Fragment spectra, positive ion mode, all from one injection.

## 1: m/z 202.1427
{72.0440, 49} "C3H6NO+"|{81.0694, 44} "C6H9+"|{83.0487, 28} "C5H7O+"|{86.0595, 28} "C4H8NO+"|{110.0595, 75} "C6H8NO+ (C4H12O2 lost)"|{111.0435, 39} "C6H7O2+ (C4H13NO lost)"|{114.0544, 48} "C5H8NO2+ (C5H12O lost)"|{128.0699, 100} "C6H10NO2+ (C4H10O lost)"|{152.0698, 30}|{160.0960, 30} "C7H14NO3+ (C3H6 lost)"
ID: C10H20NO3+; most likely C10H19NO3 as [M+H]+. No structure assigned. It comes off at 2.6 min.

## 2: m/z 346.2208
{62.0599, 5} "C2H8NO+"|{81.0694, 5} "C6H9+"|{84.0803, 3}|{102.0908, 100} "C5H12NO+"|{123.1161, 18} "C9H15+"|{128.1063, 4} "C7H14NO+"|{145.0487, 4}|{184.1687, 3}|{346.2219, 59} "C17H32NO6+ precursor"
ID: The ion is C17H32NO6+. It comes off at 2.6 min.

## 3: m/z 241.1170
{70.0648, 39} "C4H8N+"|{84.0439, 45} "C4H6NO+"|{130.0856, 100} "C6H12NO2+"|{181.0965, 26} "C9H13N2O2+ (C2H4O2 lost)"|{182.0803, 26} "C9H12NO3+ (C2H5NO lost)"|{196.0957, 9} "C10H14NO3+ (CH3NO lost)"|{209.0912, 19} "C10H13N2O3+ (CH4O lost)"|{223.1080, 7}|{224.0905, 7} "C11H14NO4+ (NH3 lost)"|{241.1170, 35} "C11H17N2O4+ precursor"
ID: The ion is C11H17N2O4+. Class: Carboxylic acids and derivatives. It comes off at 2.8 min.
Candidates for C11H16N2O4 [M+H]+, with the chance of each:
COC(=O)C1CCCN1C(=O)C1CCC(=O)N1 (in silico): 13%
not listed: 87%

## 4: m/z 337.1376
{70.0648, 9} "C4H8N+"|{138.0907, 7} "C8H12NO+"|{166.0490, 7} "C8H8NO3+"|{259.1049, 5}|{277.1160, 7} "C14H17N2O4+ (C2H4O2 lost)"|{291.1308, 6}|{305.1117, 11} "C15H17N2O5+ (CH4O lost)"|{319.1267, 25} "C16H19N2O5+ (H2O lost)"|{319.1641, 7}|{337.1371, 100} "C16H21N2O6+ precursor"
ID: The ion is C16H21N2O6+. It comes off at 2.9 min.

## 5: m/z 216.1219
{60.0443, 15} "C2H6NO+"|{97.0643, 83} "C6H9O+"|{124.0751, 16} "C7H10NO+ (C3H8O3 lost)"|{125.0591, 100} "C7H9O2+ (C3H9NO2 lost)"|{142.0856, 28} "C7H12NO2+ (C3H6O2 lost)"|{156.1011, 21} "C8H14NO2+ (C2H4O2 lost)"|{166.0854, 17} "C9H12NO2+ (CH6O2 lost)"|{184.0959, 64} "C9H14NO3+ (CH4O lost)"|{202.1064, 15} "C9H16NO4+ (CH2 lost)"|{216.1212, 69} "C10H18NO4+ precursor"
ID: The ion is C10H18NO4+. It comes off at 2.7 min.

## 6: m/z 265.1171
{193.1376, 4}|{219.1142, 3}|{229.0961, 32} "C13H13N2O2+ (2 H2O lost)"|{230.0798, 2}|{233.0911, 6} "C12H13N2O3+ (CH4O lost)"|{233.1267, 4}|{247.1066, 59} "C13H15N2O3+ (H2O lost)"|{247.1421, 4}|{248.0903, 2} "C13H14NO4+ (NH3 lost)"|{265.1174, 100} "C13H17N2O4+ precursor"
ID: C13H17N2O4+; most likely C13H16N2O4 as [M+H]+. No structure assigned. It comes off at 2.7 min.

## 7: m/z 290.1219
{96.0438, 15} "C5H6NO+"|{114.0907, 10} "C6H12NO+"|{126.0543, 37} "C6H8NO2+"|{138.0543, 100} "C7H8NO2+"|{142.0857, 10} "C7H12NO2+"|{144.0648, 21} "C6H10NO3+"|{168.0646, 20} "C8H10NO3+"|{173.1275, 15}|{186.0753, 15} "C8H12NO4+"|{201.1224, 23}
ID: The ion is C12H20NO7+. Class: Organooxygen compounds. It comes off at 2.6 min.
Candidates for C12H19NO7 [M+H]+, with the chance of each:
C=C(C)C(=O)OC1OC(CO)C(O)C(O)C1NC(C)=O: 13%
CC(=O)N(C(=O)C1CC1)C1C(O)OC(CO)C(O)C1O (in silico): 4%
C=C(C)C(=O)OCC1OC(O)C(NC(C)=O)C(O)C1O: 3%
not listed: 80%

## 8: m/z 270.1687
{114.0907, 89} "C6H12NO+"|{126.0365, 10}|{195.1121, 7}|{196.1322, 20} "C11H18NO2+ (C3H6O2 lost)"|{210.1475, 9} "C12H20NO2+ (C2H4O2 lost)"|{212.1279, 7} "C11H18NO3+ (C3H6O lost)"|{238.1033, 20}|{252.1186, 6}|{252.1566, 7}|{270.1694, 100} "C14H24NO4+ precursor"
ID: The ion is C14H24NO4+. It comes off at 2.7 min.

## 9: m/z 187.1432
{97.1007, 12} "C7H13+ (C2H6N2O2 lost)"|{107.0850, 17} "C8H11+ (CH8N2O2 lost)"|{124.1114, 7} "C8H14N+ (CH5NO2 lost)"|{125.0954, 21} "C8H13O+ (CH6N2O lost)"|{135.0797, 18}|{142.1219, 16} "C8H16NO+ (CH3NO lost)"|{152.1062, 12} "C9H14NO+ (H2O + NH3 lost)"|{153.0901, 16}|{170.1166, 100} "C9H16NO2+ (NH3 lost)"|{187.1430, 7} "C9H19N2O2+ precursor"
ID: The ion is C9H19N2O2+. It comes off at 2.8 min.
Candidates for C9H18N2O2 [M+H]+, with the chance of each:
nonanediamide, NC(=O)CCCCCCCC(N)=O: 37%
not listed: 63%

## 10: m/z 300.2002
{70.0648, 20}|{86.0959, 7}|{87.0435, 7} "C4H7O2+"|{89.0592, 100} "C4H9O2+"|{133.0853, 58} "C6H13O3+"|{177.1113, 20}|{187.1069, 37}|{265.1029, 6}|{282.0927, 6}|{283.1739, 49} "C12H27O7+ (NH3 lost)"
ID: C12H26O7, seen as [M+NH4]+; assigned to Hexaethylene glycol, OCCOCCOCCOCCOCCOCCO. Class: Organooxygen compounds. It comes off at 2.9 min.
Candidates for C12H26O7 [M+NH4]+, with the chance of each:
Hexaethylene glycol, OCCOCCOCCOCCOCCOCCO: 90%
not listed: 10%

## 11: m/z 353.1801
{167.0806, 5} "C8H11N2O2+"|{184.1071, 8} "C8H14N3O2+"|{212.1018, 8} "C9H14N3O3+"|{290.1487, 2} "C15H20N3O3+ (CH5NO2 lost)"|{296.1590, 2} "C14H22N3O4+ (C2H3NO lost)"|{307.1749, 11} "C15H23N4O3+ (CH2O2 lost)"|{308.1589, 3} "C15H22N3O4+ (CH3NO lost)"|{325.1853, 32} "C15H25N4O4+ (CO lost)"|{335.1687, 6} "C16H23N4O4+ (H2O lost)"|{353.1794, 100} "C16H25N4O5+ precursor"
ID: The ion is C16H25N4O5+. It comes off at 2.6 min.

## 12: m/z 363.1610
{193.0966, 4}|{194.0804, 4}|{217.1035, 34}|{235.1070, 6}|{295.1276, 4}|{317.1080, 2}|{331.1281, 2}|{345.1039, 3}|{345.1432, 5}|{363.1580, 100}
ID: Not annotated. It comes off at 2.6 min.

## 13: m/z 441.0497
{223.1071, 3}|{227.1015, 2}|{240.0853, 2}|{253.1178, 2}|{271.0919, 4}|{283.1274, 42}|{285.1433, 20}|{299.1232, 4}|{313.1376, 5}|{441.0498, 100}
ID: Unknown. It comes off at 2.7 min.

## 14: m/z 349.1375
{213.1022, 9}|{214.1086, 6}|{287.1376, 100} "C16H19N2O3+ (CH2O3 lost)"|{289.1163, 8} "C15H17N2O4+ (C2H4O2 lost)"|{303.1305, 7}|{305.1480, 6} "C16H21N2O4+ (CO2 lost)"|{317.1120, 7} "C16H17N2O5+ (CH4O lost)"|{331.1265, 46} "C17H19N2O5+ (H2O lost)"|{331.1634, 7}|{349.1370, 98} "C17H21N2O6+ precursor"
ID: C17H21N2O6+; most likely C17H20N2O6 as [M+H]+. No structure assigned. It comes off at 2.9 min.

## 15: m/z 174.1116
{69.0696, 3} "C5H9+"|{79.0538, 11} "C6H7+ (C2H9NO3 lost)"|{93.0694, 37}|{97.0643, 37} "C6H9O+ (C2H7NO2 lost)"|{99.0435, 3} "C5H7O2+ (C3H9NO lost)"|{111.0798, 41} "C7H11O+ (CH5NO2 lost)"|{121.0641, 9} "C8H9O+ (2 H2O + NH3 lost)"|{139.0746, 100} "C8H11O2+ (H2O + NH3 lost)"|{140.0779, 3}|{157.0851, 63} "C8H13O3+ (NH3 lost)"
ID: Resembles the [M+NH4]+ spectrum of gamma-Octanolactone (CCCCC1CCC(=O)O1, m/z 160.1332); the precursor differs by +O -H2. Formula C8H12O3, [M+NH4]+. Likely change: CH2 oxidized to a carbonyl. The formula is firmer than the structure. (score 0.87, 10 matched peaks). It comes off at 2.6 min.

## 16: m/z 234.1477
{101.0592, 1} "C5H9O2+"|{116.0699, 1} "C5H10NO2+"|{146.1167, 2} "C7H16NO2+ (C7H4 lost)"|{174.1266, 2} "C12H16N+ (C2H4O2 lost)"|{175.0855, 1}|{199.0952, 2}|{202.0874, 1}|{202.1218, 3} "C13H16NO+ (CH4O lost)"|{216.1001, 2}|{234.1475, 100} "C14H20NO2+ precursor"
ID: The ion is C14H20NO2+. It comes off at 2.9 min.

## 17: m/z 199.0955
{71.0488, 13} "C4H7O+"|{86.0959, 8}|{93.0694, 8} "C7H9+"|{99.0435, 100} "C5H7O2+"|{105.0330, 19} "C7H5O+ (C3H10O3 lost)"|{121.0641, 8} "C8H9O+ (C2H6O3 lost)"|{135.0797, 24} "C9H11O+ (CH2O2 + H2O lost)"|{139.0748, 8} "C8H11O2+ (C2H4O2 lost)"|{163.0745, 20} "C10H11O2+ (2 H2O lost)"|{181.0850, 15} "C10H13O3+ (H2O lost)"
ID: The ion is C10H15O4+. It comes off at 2.9 min.

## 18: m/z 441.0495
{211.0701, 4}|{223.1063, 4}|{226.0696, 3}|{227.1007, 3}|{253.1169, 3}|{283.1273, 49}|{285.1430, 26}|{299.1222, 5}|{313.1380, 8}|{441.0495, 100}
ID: No annotation. It comes off at 2.7 min.

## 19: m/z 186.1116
{109.1007, 4} "C8H13+ (CH3NO3 lost)"|{110.0595, 100} "C6H8NO+ (C3H8O2 lost)"|{112.0751, 18} "C6H10NO+ (C3H6O2 lost)"|{126.0543, 9} "C6H8NO2+ (C3H8O lost)"|{126.0906, 6} "C7H12NO+ (C2H4O2 lost)"|{127.0621, 32}|{142.0856, 28} "C7H12NO2+ (C2H4O lost)"|{144.0648, 5} "C6H10NO3+ (C3H6 lost)"|{154.0854, 9} "C8H12NO2+ (CH4O lost)"|{186.1118, 45} "C9H16NO3+ precursor"
ID: The ion is C9H16NO3+. It comes off at 2.8 min.

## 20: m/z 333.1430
{98.0596, 4} "C5H8NO+"|{228.0878, 4}|{229.0961, 3} "C13H13N2O2+"|{241.0967, 5} "C14H13N2O2+ (C3H8O3 lost)"|{242.1034, 2}|{255.1117, 3} "C15H15N2O2+ (C2H6O3 lost)"|{283.1063, 12} "C16H15N2O3+ (CH6O2 lost)"|{301.1154, 8}|{315.1320, 38} "C17H19N2O4+ (H2O lost)"|{333.1429, 100} "C17H21N2O5+ precursor"
ID: C17H21N2O5+; most likely C17H20N2O5 as [M+H]+. No structure assigned. It comes off at 2.7 min.

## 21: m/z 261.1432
{84.0439, 32} "C4H6NO+"|{86.0596, 3} "C4H8NO+"|{86.0959, 100} "C5H12N+"|{102.0544, 3} "C4H8NO2+"|{130.0492, 18} "C5H8NO3+"|{132.1012, 82} "C6H14NO2+"|{142.0492, 4} "C6H8NO3+"|{198.1114, 20} "C10H16NO3+ (CH5NO2 lost)"|{244.1166, 18} "C11H18NO5+ (NH3 lost)"|{261.1436, 13} "C11H21N2O5+ precursor"
ID: C11H20N2O5, seen as [M+H]+. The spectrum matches gamma-Glutamylleucine, CC(C)CC(N=C(O)CCC(N)C(=O)O)C(=O)O (MSI level 2). Isomers are not excluded. Compound class: Organic acids and derivatives / Carboxylic acids and derivatives. It comes off at 2.7 min.

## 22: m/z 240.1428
{70.0648, 21}|{73.0280, 100} "C3H5O2+"|{89.0592, 71} "C4H9O2+"|{133.0852, 36} "C6H13O3+"|{195.1219, 69} "C8H19O5+ (CH3NO lost)"|{213.0421, 13}|{222.0749, 13}|{222.1109, 18}|{222.1475, 14}|{223.1171, 17} "C9H19O6+ (NH3 lost)"
ID: The ion is C9H22NO6+. Class: Carboxylic acids and derivatives. It comes off at 2.7 min.

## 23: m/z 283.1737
{87.0436, 2} "C4H7O2+"|{89.0592, 100} "C4H9O2+"|{133.0853, 41} "C6H13O3+"|{177.1115, 8} "C8H17O4+"|{283.1700, 17}
ID: Neutral formula C12H26O7 ([M+H]+); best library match Hexaethylene glycol, SMILES OCCOCCOCCOCCOCCOCCO. Belongs to Organic oxygen compounds / Organooxygen compounds. It comes off at 2.8 min.

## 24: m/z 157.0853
{69.0695, 7} "C5H9+ (C3H4O3 lost)"|{79.0538, 45} "C6H7+ (C2H6O3 lost)"|{93.0694, 92} "C7H9+ (CH2O2 + H2O lost)"|{95.0850, 5} "C7H11+ (CH2O3 lost)"|{97.0642, 96} "C6H9O+ (C2H4O2 lost)"|{111.0798, 66} "C7H11O+ (CH2O2 lost)"|{121.0641, 34} "C8H9O+ (2 H2O lost)"|{125.0018, 9}|{139.0746, 100} "C8H11O2+ (H2O lost)"|{157.0851, 10} "C8H13O3+ precursor"
ID: The ion is C8H13O3+. It comes off at 2.6 min.

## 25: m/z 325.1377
{84.0440, 23} "C4H6NO+"|{136.0750, 94} "C8H10NO+"|{137.0591, 47} "C8H9O2+"|{147.0434, 14} "C9H7O2+"|{179.0693, 100} "C10H11O3+"|{196.0958, 94} "C10H14NO3+"|{307.1266, 23} "C15H19N2O5+ (H2O lost)"|{307.1692, 13}|{308.1105, 21} "C15H18NO6+ (NH3 lost)"|{325.1374, 76} "C15H21N2O6+ precursor"
ID: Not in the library, but it fragments like Glutamyltyrosine (NC(CCC(=O)NC(Cc1ccc(O)cc1)C(=O)O)C(=O)O) offset by +14.0157 = +CH2. Ion C15H21N2O6+, neutral C15H20N2O6. The scaffold is a hypothesis. It comes off at 2.9 min.

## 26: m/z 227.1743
{55.0543, 2}|{83.0851, 4} "C6H11+"|{100.1115, 100} "C6H14N+"|{149.0954, 3}|{209.1638, 28} "C12H21N2O+ (H2O lost)"|{227.1741, 50} "C12H23N2O2+ precursor"
ID: The ion is C12H23N2O2+. It comes off at 2.8 min.

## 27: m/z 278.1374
{84.0440, 2} "C4H6NO+"|{126.0547, 2} "C6H8NO2+"|{139.0384, 2} "C7H7O3+"|{169.0488, 2} "C8H9O4+"|{218.1163, 3} "C13H16NO2+ (C2H4O2 lost)"|{232.1318, 2} "C14H18NO2+ (CH2O2 lost)"|{246.1107, 3} "C14H16NO3+ (CH4O lost)"|{260.0880, 2}|{260.1258, 4} "C15H18NO3+ (H2O lost)"|{278.1378, 100} "C15H20NO4+ precursor"
ID: The ion is C15H20NO4+. It comes off at 2.8 min.

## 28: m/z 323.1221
{231.0760, 2} "C12H11N2O3+ (C3H8O3 lost)"|{255.0750, 5} "C14H11N2O3+ (CH8O3 lost)"|{259.1048, 2}|{273.0856, 10} "C14H13N2O4+ (CH6O2 lost)"|{277.1158, 2} "C14H17N2O4+ (CH2O2 lost)"|{287.1011, 28} "C15H15N2O4+ (2 H2O lost)"|{291.0965, 6} "C14H15N2O5+ (CH4O lost)"|{305.1120, 29} "C15H17N2O5+ (H2O lost)"|{305.1475, 3}|{323.1229, 100} "C15H19N2O6+ precursor"
ID: C15H19N2O6+; most likely C15H18N2O6 as [M+H]+. No structure assigned. It comes off at 2.6 min.

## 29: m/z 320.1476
{114.0908, 3} "C6H12NO+"|{202.1217, 4} "C13H16NO+"|{202.1578, 2} "C14H20N+"|{230.1527, 46} "C15H20NO+ (C2H2O4 lost)"|{240.1373, 3} "C16H18NO+ (CH4O4 lost)"|{256.1319, 2} "C16H18NO2+ (CH2O2 + H2O lost)"|{258.1475, 20} "C16H20NO2+ (CH2O3 lost)"|{276.1580, 8} "C16H22NO3+ (CO2 lost)"|{302.1392, 4}|{320.1481, 100} "C17H22NO5+ precursor"
ID: C17H22NO5+; most likely C17H21NO5 as [M+H]+. No structure assigned. It comes off at 2.7 min.

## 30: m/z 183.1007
{95.0850, 20} "C7H11+ (C3H4O3 lost)"|{99.0435, 100} "C5H7O2+ (C5H8O lost)"|{113.9630, 43}|{123.0797, 35} "C8H11O+ (C2H4O2 lost)"|{125.0590, 47} "C7H9O2+ (C3H6O lost)"|{127.0746, 21} "C7H11O2+ (C3H4O lost)"|{137.0954, 34} "C9H13O+ (CH2O2 lost)"|{155.1057, 29} "C9H15O2+ (CO lost)"|{165.0900, 41} "C10H13O2+ (H2O lost)"|{183.1003, 58} "C10H15O3+ precursor"
ID: The ion is C10H15O3+. May be an in-source fragment. It comes off at 2.9 min.

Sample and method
Source given for the study: environmental samples
Sample: material: algae extract 15% in marine DOM; extract: PPL solid-phase extraction; method: laboratory 30
Dataset: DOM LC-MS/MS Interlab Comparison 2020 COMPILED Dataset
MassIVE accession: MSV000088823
